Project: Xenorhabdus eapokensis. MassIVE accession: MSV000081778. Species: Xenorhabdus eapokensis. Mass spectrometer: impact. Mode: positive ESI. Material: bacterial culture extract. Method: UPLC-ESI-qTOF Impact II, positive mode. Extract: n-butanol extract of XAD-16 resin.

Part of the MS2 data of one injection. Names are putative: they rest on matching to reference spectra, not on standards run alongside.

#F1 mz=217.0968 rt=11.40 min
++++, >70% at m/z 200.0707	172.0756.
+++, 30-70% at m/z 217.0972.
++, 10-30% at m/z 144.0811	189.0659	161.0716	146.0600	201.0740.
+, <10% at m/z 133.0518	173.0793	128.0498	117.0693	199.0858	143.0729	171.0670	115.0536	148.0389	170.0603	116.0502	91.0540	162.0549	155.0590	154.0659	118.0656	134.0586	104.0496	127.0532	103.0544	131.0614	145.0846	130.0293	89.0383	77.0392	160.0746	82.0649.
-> Ion formula C12H13N2O2+; adduct and structure open. Confidence 1.00.
Assigned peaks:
  m/z 115.0536 C9H7+
  m/z 116.0502 C8H6N+
  m/z 117.0693 C9H9+
  m/z 128.0498 C9H6N+
  m/z 146.0600 C9H8NO+
  m/z 148.0389 C8H6NO2+
  m/z 161.0716 C9H9N2O+
  m/z 170.0603 C11H8NO+
  m/z 172.0756 C11H10NO+
  m/z 189.0659 C10H9N2O2+
  m/z 199.0858 C12H11N2O+
  m/z 200.0707 C12H10NO2+
  m/z 217.0972 precursor

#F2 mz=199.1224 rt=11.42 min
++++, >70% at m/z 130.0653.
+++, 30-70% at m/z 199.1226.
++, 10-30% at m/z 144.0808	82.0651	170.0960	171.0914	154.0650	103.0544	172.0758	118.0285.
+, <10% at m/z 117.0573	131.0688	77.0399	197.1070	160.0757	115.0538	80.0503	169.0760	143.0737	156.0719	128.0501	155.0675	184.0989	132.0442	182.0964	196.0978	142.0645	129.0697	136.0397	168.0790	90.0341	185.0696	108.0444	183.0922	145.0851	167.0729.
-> Ion formula C13H15N2+; adduct and structure open. Confidence 1.00.
Assigned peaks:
  m/z 77.0399 C6H5+
  m/z 80.0503 C5H6N+
  m/z 82.0651 C5H8N+
  m/z 103.0544 C8H7+
  m/z 115.0538 C9H7+
  m/z 128.0501 C9H6N+
  m/z 130.0653 C9H8N+
  m/z 154.0650 C11H8N+
  m/z 169.0760 C11H9N2+
  m/z 170.0960 C12H12N+
  m/z 171.0914 C11H11N2+
  m/z 199.1226 precursor

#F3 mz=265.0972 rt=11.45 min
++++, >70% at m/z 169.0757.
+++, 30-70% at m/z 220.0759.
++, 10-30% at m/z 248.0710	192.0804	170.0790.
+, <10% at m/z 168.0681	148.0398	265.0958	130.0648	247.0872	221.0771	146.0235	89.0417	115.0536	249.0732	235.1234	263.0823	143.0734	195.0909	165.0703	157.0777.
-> C16H13N2O2+; most likely C16H12N2O2 as [M+H]+. No structure assigned. Confidence 0.90.
Assigned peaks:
  m/z 115.0536 C9H7+
  m/z 130.0648 C9H8N+
  m/z 148.0398 C8H6NO2+
  m/z 169.0757 C11H9N2+
  m/z 192.0804 C14H10N+
  m/z 220.0759 C15H10NO+
  m/z 247.0872 C16H11N2O+
  m/z 248.0710 C16H10NO2+
  m/z 265.0958 precursor

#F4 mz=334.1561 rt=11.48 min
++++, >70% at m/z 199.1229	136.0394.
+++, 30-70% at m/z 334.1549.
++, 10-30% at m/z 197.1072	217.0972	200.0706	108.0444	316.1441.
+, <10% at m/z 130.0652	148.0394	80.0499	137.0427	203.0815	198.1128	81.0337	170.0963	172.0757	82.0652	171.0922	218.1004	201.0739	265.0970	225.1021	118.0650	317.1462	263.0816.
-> Formula C20H19N3O2, ion [M+H]+. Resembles Tilivalline (O=C1c2cccc(O)c2NC(c2c[nH]c3ccccc23)C2CCCN12) but not peak for peak; possibly an isomer. (Organoheterocyclic compounds > Benzodiazepines).
Assigned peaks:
  m/z 108.0444 C6H6NO+
  m/z 118.0650 C8H8N+
  m/z 130.0652 C9H8N+
  m/z 136.0394 C7H6NO2+
  m/z 148.0394 C8H6NO2+
  m/z 170.0963 C12H12N+
  m/z 171.0922 C11H11N2+
  m/z 197.1072 C13H13N2+
  m/z 199.1229 C13H15N2+
  m/z 200.0706 C12H10NO2+
  m/z 203.0815 C11H11N2O2+
  m/z 217.0972 C12H13N2O2+
  m/z 225.1021 C14H13N2O+
  m/z 263.0816 C16H11N2O2+
  m/z 316.1441 C20H18N3O+
  m/z 334.1549 precursor

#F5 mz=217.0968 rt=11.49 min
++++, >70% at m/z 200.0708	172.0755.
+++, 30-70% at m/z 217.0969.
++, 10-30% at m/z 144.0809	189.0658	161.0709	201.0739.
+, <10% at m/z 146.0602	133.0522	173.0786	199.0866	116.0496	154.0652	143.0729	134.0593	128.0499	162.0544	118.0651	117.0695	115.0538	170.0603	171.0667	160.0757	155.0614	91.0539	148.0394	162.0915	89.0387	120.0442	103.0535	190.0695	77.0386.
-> Ion formula C12H13N2O2+; adduct and structure open. Confidence 1.00.
Assigned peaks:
  m/z 116.0496 C8H6N+
  m/z 128.0499 C9H6N+
  m/z 134.0593 C8H8NO+
  m/z 146.0602 C9H8NO+
  m/z 154.0652 C11H8N+
  m/z 161.0709 C9H9N2O+
  m/z 162.0544 C9H8NO2+
  m/z 172.0755 C11H10NO+
  m/z 189.0658 C10H9N2O2+
  m/z 199.0866 C12H11N2O+
  m/z 200.0708 C12H10NO2+
  m/z 217.0969 precursor

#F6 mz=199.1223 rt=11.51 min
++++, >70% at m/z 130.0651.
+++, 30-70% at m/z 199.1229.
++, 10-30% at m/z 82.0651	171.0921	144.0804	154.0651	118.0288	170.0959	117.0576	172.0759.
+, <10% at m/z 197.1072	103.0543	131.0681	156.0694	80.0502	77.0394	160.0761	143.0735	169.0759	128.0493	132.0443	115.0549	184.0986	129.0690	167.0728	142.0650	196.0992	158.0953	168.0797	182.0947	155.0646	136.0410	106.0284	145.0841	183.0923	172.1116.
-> Ion formula C13H15N2+; adduct and structure open. Confidence 1.00.
Assigned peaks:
  m/z 77.0394 C6H5+
  m/z 80.0502 C5H6N+
  m/z 82.0651 C5H8N+
  m/z 103.0543 C8H7+
  m/z 115.0549 C9H7+
  m/z 128.0493 C9H6N+
  m/z 129.0690 C10H9+
  m/z 130.0651 C9H8N+
  m/z 154.0651 C11H8N+
  m/z 169.0759 C11H9N2+
  m/z 170.0959 C12H12N+
  m/z 171.0921 C11H11N2+
  m/z 199.1229 precursor

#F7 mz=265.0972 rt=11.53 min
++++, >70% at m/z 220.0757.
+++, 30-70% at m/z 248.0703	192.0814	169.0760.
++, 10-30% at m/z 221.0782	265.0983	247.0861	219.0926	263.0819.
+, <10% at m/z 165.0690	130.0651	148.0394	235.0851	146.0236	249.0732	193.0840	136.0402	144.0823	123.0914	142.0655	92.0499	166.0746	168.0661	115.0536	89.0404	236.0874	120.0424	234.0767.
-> C16H13N2O2+; most likely C16H12N2O2 as [M+H]+. No structure assigned. Confidence 0.90.
Assigned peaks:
  m/z 130.0651 C9H8N+
  m/z 136.0402 C7H6NO2+
  m/z 148.0394 C8H6NO2+
  m/z 165.0690 C13H9+
  m/z 169.0760 C11H9N2+
  m/z 192.0814 C14H10N+
  m/z 219.0926 C15H11N2+
  m/z 220.0757 C15H10NO+
  m/z 235.0851 C15H11N2O+
  m/z 247.0861 C16H11N2O+
  m/z 248.0703 C16H10NO2+
  m/z 265.0983 precursor

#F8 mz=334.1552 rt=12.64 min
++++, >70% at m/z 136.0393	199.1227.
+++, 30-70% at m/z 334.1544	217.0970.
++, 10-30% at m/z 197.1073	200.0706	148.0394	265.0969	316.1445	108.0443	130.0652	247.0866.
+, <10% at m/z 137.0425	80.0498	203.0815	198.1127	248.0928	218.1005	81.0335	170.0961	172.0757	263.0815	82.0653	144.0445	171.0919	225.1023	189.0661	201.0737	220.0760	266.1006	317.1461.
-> Level 3: C20H19N3O2 | [M+H]+ | Tilivalline or isomer | O=C1c2cccc(O)c2NC(c2c[nH]c3ccccc23)C2CCCN12. Compound class: Benzodiazepines.
Assigned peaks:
  m/z 108.0443 C6H6NO+
  m/z 130.0652 C9H8N+
  m/z 136.0393 C7H6NO2+
  m/z 144.0445 C9H6NO+
  m/z 148.0394 C8H6NO2+
  m/z 170.0961 C12H12N+
  m/z 171.0919 C11H11N2+
  m/z 189.0661 C10H9N2O2+
  m/z 197.1073 C13H13N2+
  m/z 199.1227 C13H15N2+
  m/z 200.0706 C12H10NO2+
  m/z 203.0815 C11H11N2O2+
  m/z 217.0970 C12H13N2O2+
  m/z 225.1023 C14H13N2O+
  m/z 247.0866 C16H11N2O+
  m/z 263.0815 C16H11N2O2+
  m/z 316.1445 C20H18N3O+
  m/z 334.1544 precursor

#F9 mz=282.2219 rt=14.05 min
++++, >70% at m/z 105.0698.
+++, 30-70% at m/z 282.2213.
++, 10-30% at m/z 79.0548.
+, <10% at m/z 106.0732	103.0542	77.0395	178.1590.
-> Ion formula C20H28N+; adduct and structure open. Confidence 0.99.
Assigned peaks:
  m/z 77.0395 C6H5+
  m/z 79.0548 C6H7+
  m/z 103.0542 C8H7+
  m/z 105.0698 C8H9+
  m/z 178.1590 C12H20N+
  m/z 282.2213 precursor

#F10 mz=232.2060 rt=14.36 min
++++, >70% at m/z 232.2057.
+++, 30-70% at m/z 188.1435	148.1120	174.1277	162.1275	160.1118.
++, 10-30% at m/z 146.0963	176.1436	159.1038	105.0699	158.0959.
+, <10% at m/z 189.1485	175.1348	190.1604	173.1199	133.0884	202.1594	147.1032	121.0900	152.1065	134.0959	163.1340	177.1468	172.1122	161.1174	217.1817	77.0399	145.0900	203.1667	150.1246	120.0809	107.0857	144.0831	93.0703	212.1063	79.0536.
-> Ion formula C16H26N+; adduct and structure open. Confidence 0.95.
Assigned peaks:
  m/z 77.0399 C6H5+
  m/z 79.0536 C6H7+
  m/z 93.0703 C7H9+
  m/z 105.0699 C8H9+
  m/z 107.0857 C8H11+
  m/z 120.0809 C8H10N+
  m/z 146.0963 C10H12N+
  m/z 148.1120 C10H14N+
  m/z 160.1118 C11H14N+
  m/z 162.1275 C11H16N+
  m/z 174.1277 C12H16N+
  m/z 176.1436 C12H18N+
  m/z 188.1435 C13H18N+
  m/z 190.1604 C13H20N+
  m/z 202.1594 C14H20N+
  m/z 232.2057 precursor

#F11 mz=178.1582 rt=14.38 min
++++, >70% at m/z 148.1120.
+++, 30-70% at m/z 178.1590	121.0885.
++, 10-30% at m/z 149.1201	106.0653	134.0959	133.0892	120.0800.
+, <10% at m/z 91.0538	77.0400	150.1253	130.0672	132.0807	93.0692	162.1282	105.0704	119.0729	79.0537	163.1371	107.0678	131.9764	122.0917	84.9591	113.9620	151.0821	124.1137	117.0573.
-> C12H20N+; most likely C12H19N as [M+H]+. No structure assigned. Likely class: Pyridines and derivatives. Confidence 0.95.
Assigned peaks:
  m/z 77.0400 C6H5+
  m/z 91.0538 C7H7+
  m/z 93.0692 C7H9+
  m/z 105.0704 C8H9+
  m/z 106.0653 C7H8N+
  m/z 120.0800 C8H10N+
  m/z 148.1120 C10H14N+
  m/z 162.1282 C11H16N+
  m/z 178.1590 precursor

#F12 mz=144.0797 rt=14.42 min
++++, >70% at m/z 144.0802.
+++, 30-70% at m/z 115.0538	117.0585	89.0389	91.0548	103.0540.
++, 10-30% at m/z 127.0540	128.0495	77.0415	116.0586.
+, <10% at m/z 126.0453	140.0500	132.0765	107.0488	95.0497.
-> Ion formula C10H10N+; adduct and structure open. Likely class: Indoles and derivatives. Confidence 1.00.
Assigned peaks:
  m/z 89.0389 C7H5+
  m/z 91.0548 C7H7+
  m/z 103.0540 C8H7+
  m/z 115.0538 C9H7+
  m/z 127.0540 C10H7+
  m/z 128.0495 C9H6N+

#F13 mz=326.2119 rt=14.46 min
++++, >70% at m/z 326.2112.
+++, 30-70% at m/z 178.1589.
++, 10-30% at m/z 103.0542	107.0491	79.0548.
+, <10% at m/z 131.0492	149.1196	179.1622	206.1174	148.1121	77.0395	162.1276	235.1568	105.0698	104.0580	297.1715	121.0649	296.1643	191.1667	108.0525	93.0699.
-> Ion formula C21H28NO2+; adduct and structure open. Likely class: Phenylpropanoic acids. Confidence 0.99.
Assigned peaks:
  m/z 77.0395 C6H5+
  m/z 79.0548 C6H7+
  m/z 103.0542 C8H7+
  m/z 105.0698 C8H9+
  m/z 107.0491 C7H7O+
  m/z 131.0492 C9H7O+
  m/z 148.1121 C10H14N+
  m/z 162.1276 C11H16N+
  m/z 178.1589 C12H20N+
  m/z 206.1174 C12H16NO2+
  m/z 326.2112 precursor

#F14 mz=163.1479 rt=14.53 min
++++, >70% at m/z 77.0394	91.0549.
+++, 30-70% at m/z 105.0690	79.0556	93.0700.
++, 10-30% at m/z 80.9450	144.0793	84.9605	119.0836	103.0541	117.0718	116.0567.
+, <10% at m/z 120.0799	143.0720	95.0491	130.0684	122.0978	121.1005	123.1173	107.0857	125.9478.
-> Ion formula C12H19+; adduct and structure open. Confidence 0.99.
Assigned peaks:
  m/z 77.0394 C6H5+
  m/z 79.0556 C6H7+
  m/z 91.0549 C7H7+
  m/z 93.0700 C7H9+
  m/z 105.0690 C8H9+
  m/z 107.0857 C8H11+
  m/z 121.1005 C9H13+
  m/z 123.1173 C9H15+

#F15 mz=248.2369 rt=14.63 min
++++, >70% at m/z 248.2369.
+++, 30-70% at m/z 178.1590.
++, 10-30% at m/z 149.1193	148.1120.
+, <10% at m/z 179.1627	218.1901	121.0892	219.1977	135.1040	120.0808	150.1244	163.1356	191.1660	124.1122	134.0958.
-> Ion formula C17H30N+; adduct and structure open. Confidence 0.99.
Assigned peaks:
  m/z 148.1120 C10H14N+
  m/z 178.1590 C12H20N+
  m/z 218.1901 C15H24N+
  m/z 248.2369 precursor
